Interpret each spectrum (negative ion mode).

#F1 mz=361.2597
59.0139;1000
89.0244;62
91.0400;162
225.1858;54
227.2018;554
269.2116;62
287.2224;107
Composition C19H37O6-; not identified further. Class: Fatty Acyls. CE 27.5.
Annotated peaks: 59.0139 C2H3O2-; 89.0244 C3H5O3-; 91.0400 C3H7O3-; 225.1858 C14H25O2-; 227.2018 C14H27O2-; 269.2116 C16H29O3- (loss of C3H8O3); 287.2224 C16H31O4- (loss of C3H6O2)

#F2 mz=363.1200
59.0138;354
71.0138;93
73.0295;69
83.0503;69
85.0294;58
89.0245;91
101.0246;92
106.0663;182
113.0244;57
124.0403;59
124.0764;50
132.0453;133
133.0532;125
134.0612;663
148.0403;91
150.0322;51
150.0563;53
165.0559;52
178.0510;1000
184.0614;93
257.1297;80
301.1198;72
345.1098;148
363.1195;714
Ion formula probably C17H19N2O7-. CE 27.5.
Annotated peaks: 59.0138 C2H3O2-; 71.0138 C3H3O2-; 73.0295 C3H5O2-; 83.0503 C5H7O-; 85.0294 C4H5O2-; 89.0245 C3H5O3-; 101.0246 C4H5O3-; 106.0663 C7H8N-; 113.0244 C5H5O3-; 124.0403 C6H6NO2-; 124.0764 C7H10NO-; 132.0453 C8H6NO-; 133.0532 C8H7NO-•; 134.0612 C8H8NO-; 148.0403 C8H6NO2-; 150.0563 C8H8NO2-; 165.0559 C9H9O3-; 178.0510 C9H8NO3-; 184.0614 C8H10NO4-; 257.1297 C15H17N2O2-; 301.1198 C16H17N2O4- (loss of CH2O3); 345.1098 C17H17N2O6- (loss of H2O); 363.1195 precursor

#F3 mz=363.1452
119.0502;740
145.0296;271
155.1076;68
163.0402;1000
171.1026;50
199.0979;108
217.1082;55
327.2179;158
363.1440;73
Ion C19H23O7-, likely [M-H]- of C19H24O7; structure open. Class: Cinnamic acids and derivatives. CE 27.5.
Annotated peaks: 119.0502 C8H7O-; 145.0296 C9H5O2-; 155.1076 C9H15O2-; 163.0402 C9H7O3-; 171.1026 C9H15O3-; 199.0979 C10H15O4-; 217.1082 C10H17O5-; 363.1440 precursor

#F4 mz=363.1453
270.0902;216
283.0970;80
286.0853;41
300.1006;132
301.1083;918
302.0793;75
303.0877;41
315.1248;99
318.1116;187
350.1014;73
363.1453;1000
Ion C19H23O7-, likely [M-H]- of C19H24O7; structure open. CE 27.5.
Annotated peaks: 270.0902 C16H14O4-•; 283.0970 C17H15O4- (loss of C2H8O3); 300.1006 C17H16O5-•; 301.1083 C17H17O5- (loss of C2H6O2); 303.0877 C16H15O6- (loss of C3H8O); 315.1248 C18H19O5- (loss of CH4O2); 318.1116 C17H18O6-•; 363.1453 precursor
Structure candidates for C19H24O7 [M-H]-, most likely first: COc1cc(C(O)C(CO)c2cc(OC)c(OC)c(OC)c2)ccc1O (in silico) (6%); COc1cc(C(CO)C(OCCO)c2ccc(O)c(OC)c2)ccc1O (in silico) (6%); COc1ccc(C(CO)C(O)Cc2ccc(O)c(OCO)c2)cc1OC (3%); not listed (85%)

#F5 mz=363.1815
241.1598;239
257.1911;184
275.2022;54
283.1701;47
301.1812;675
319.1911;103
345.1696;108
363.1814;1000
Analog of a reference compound (C=C1CC2(C(=O)O)CC1CCC2C1(C)CCCC2(C)C(=O)OC(O)C21); mass difference +15.9949, +O. That gives C20H28O6 ([M-H]-). Reads as an extra oxygen (hydroxylated or oxidized form). The link is tentative. CE 27.5.
Annotated peaks: 241.1598 C17H21O-; 257.1911 C18H25O-; 275.2022 C18H27O2- (loss of C2O4); 283.1701 C19H23O2- (loss of CH4O4); 301.1812 C19H25O3- (loss of CH2O3); 319.1911 C19H27O4- (loss of CO2); 363.1814 precursor

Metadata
Study organism: Taxus wallichiana var. chinensis
Instrument: Q Exactive
Study: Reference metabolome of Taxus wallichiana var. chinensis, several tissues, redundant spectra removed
